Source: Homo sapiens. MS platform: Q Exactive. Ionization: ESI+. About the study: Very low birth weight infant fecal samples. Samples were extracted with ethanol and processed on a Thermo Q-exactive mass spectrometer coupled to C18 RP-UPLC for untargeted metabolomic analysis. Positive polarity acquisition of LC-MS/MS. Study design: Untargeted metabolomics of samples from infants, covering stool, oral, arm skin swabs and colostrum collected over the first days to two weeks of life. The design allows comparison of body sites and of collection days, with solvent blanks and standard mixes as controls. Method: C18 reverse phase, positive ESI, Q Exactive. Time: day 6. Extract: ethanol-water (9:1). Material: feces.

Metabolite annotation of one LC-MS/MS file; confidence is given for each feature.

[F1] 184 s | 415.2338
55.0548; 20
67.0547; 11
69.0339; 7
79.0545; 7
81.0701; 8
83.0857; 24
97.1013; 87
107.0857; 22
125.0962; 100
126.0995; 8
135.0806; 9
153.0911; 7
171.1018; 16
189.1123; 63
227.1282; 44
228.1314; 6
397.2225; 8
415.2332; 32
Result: The ion is C21H35O8+. (p = 0.94).
Peaks:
415.2332 = C21H35O8+ (precursor)
397.2225 = C21H33O7+
227.1282 = C12H19O4+
189.1123 = C9H17O4+
171.1018 = C9H15O3+
153.0911 = C9H13O2+
135.0806 = C9H11O+
125.0962 = C8H13O+
107.0857 = C8H11+
97.1013 = C7H13+
83.0857 = C6H11+
81.0701 = C6H9+
79.0545 = C6H7+
69.0339 = C4H5O+
67.0547 = C5H7+
55.0548 = C4H7+

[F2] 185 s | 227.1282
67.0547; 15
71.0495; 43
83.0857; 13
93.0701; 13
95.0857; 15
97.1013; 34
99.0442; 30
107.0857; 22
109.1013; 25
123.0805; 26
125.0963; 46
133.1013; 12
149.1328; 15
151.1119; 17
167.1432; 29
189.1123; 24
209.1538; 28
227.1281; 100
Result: The ion is C12H19O4+. May be an in-source fragment. (p = 0.99).
Peaks:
227.1281 = C12H19O4+ (precursor)
189.1123 = C9H17O4+
151.1119 = C10H15O+
149.1328 = C11H17+
133.1013 = C10H13+
125.0963 = C8H13O+
123.0805 = C8H11O+
109.1013 = C8H13+
107.0857 = C8H11+
99.0442 = C5H7O2+
97.1013 = C7H13+
95.0857 = C7H11+
93.0701 = C7H9+
83.0857 = C6H11+
71.0495 = C4H7O+
67.0547 = C5H7+

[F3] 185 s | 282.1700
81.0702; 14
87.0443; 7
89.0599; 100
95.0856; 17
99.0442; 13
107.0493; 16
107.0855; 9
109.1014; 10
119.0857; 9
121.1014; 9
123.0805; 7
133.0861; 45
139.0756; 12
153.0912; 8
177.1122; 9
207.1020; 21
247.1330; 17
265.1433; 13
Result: The ion is C15H24NO4+. (p = 1.00).
Peaks:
265.1433 = C15H21O4+
247.1330 = C15H19O3+
207.1020 = C12H15O3+
153.0912 = C9H13O2+
139.0756 = C8H11O2+
123.0805 = C8H11O+
121.1014 = C9H13+
119.0857 = C9H11+
109.1014 = C8H13+
107.0855 = C8H11+
107.0493 = C7H7O+
99.0442 = C5H7O2+
95.0856 = C7H11+
87.0443 = C4H7O2+
81.0702 = C6H9+

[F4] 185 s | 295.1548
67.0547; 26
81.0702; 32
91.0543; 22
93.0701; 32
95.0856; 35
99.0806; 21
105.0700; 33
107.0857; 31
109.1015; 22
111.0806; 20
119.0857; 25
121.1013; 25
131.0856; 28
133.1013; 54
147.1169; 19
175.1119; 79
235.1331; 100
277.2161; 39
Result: Likely formula C16H22O5 ([M+H]+, ion C16H23O5+). (p = 0.94).
Peaks:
235.1331 = C14H19O3+
175.1119 = C12H15O+
147.1169 = C11H15+
133.1013 = C10H13+
131.0856 = C10H11+
121.1013 = C9H13+
119.0857 = C9H11+
111.0806 = C7H11O+
109.1015 = C8H13+
107.0857 = C8H11+
105.0700 = C8H9+
99.0806 = C6H11O+
95.0856 = C7H11+
93.0701 = C7H9+
91.0543 = C7H7+
81.0702 = C6H9+
67.0547 = C5H7+

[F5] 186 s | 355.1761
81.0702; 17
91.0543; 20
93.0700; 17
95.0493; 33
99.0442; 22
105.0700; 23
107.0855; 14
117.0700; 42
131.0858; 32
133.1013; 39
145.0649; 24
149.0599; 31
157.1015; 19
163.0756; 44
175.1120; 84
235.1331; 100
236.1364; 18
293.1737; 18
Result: Likely formula C18H26O7 ([M+H]+, ion C18H27O7+). (p = 0.95).
Peaks:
293.1737 = C17H25O4+
235.1331 = C14H19O3+
175.1120 = C12H15O+
163.0756 = C10H11O2+
157.1015 = C12H13+
149.0599 = C9H9O2+
145.0649 = C10H9O+
133.1013 = C10H13+
131.0858 = C10H11+
117.0700 = C9H9+
107.0855 = C8H11+
105.0700 = C8H9+
99.0442 = C5H7O2+
95.0493 = C6H7O+
93.0700 = C7H9+
91.0543 = C7H7+
81.0702 = C6H9+

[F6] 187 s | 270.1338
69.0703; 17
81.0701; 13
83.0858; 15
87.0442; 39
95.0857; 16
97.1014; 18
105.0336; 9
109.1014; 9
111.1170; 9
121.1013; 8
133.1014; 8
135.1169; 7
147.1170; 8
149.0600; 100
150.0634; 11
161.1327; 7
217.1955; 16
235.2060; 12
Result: Likely formula C13H16O5 ([M+NH4]+, ion C13H20NO5+). (p = 1.00).
Structure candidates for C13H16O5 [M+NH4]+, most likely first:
0.15 2-(2-acetyloxyethoxy)ethyl benzoate, CC(=O)OCCOCCOC(=O)c1ccccc1 (in silico)
0.09 2-hydroxyethyl 2-(2-phenyl-1,3-dioxolan-2-yl)acetate, O=C(CC1(c2ccccc2)OCCO1)OCCO
0.76 not listed
Peaks:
161.1327 = C12H17+
149.0600 = C9H9O2+
147.1170 = C11H15+
135.1169 = C10H15+
133.1014 = C10H13+
121.1013 = C9H13+
111.1170 = C8H15+
109.1014 = C8H13+
105.0336 = C7H5O+
97.1014 = C7H13+
95.0857 = C7H11+
87.0442 = C4H7O2+
83.0858 = C6H11+
81.0701 = C6H9+
69.0703 = C5H9+

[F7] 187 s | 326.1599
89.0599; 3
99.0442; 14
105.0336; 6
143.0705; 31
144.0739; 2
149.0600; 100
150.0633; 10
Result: Likely formula C16H20O6 ([M+NH4]+, ion C16H24NO6+). Class: Benzene and substituted derivatives. (p = 0.99).
Structure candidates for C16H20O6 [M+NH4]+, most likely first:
0.20 CC(=O)CCC(=O)OCCOCCOC(=O)c1ccccc1 (in silico)
0.80 not listed
Peaks:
149.0600 = C9H9O2+
143.0705 = C7H11O3+
105.0336 = C7H5O+
99.0442 = C5H7O2+

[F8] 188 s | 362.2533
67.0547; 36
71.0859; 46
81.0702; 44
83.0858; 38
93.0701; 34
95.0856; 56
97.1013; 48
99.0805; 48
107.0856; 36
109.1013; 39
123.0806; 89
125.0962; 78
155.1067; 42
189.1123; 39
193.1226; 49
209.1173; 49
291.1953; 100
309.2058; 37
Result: Likely formula C18H32O6 ([M+NH4]+, ion C18H36NO6+). (p = 1.00).
Peaks:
309.2058 = C18H29O4+
291.1953 = C18H27O3+
193.1226 = C12H17O2+
189.1123 = C9H17O4+
155.1067 = C9H15O2+
125.0962 = C8H13O+
123.0806 = C8H11O+
109.1013 = C8H13+
107.0856 = C8H11+
99.0805 = C6H11O+
97.1013 = C7H13+
95.0856 = C7H11+
93.0701 = C7H9+
83.0858 = C6H11+
81.0702 = C6H9+
71.0859 = C5H11+
67.0547 = C5H7+
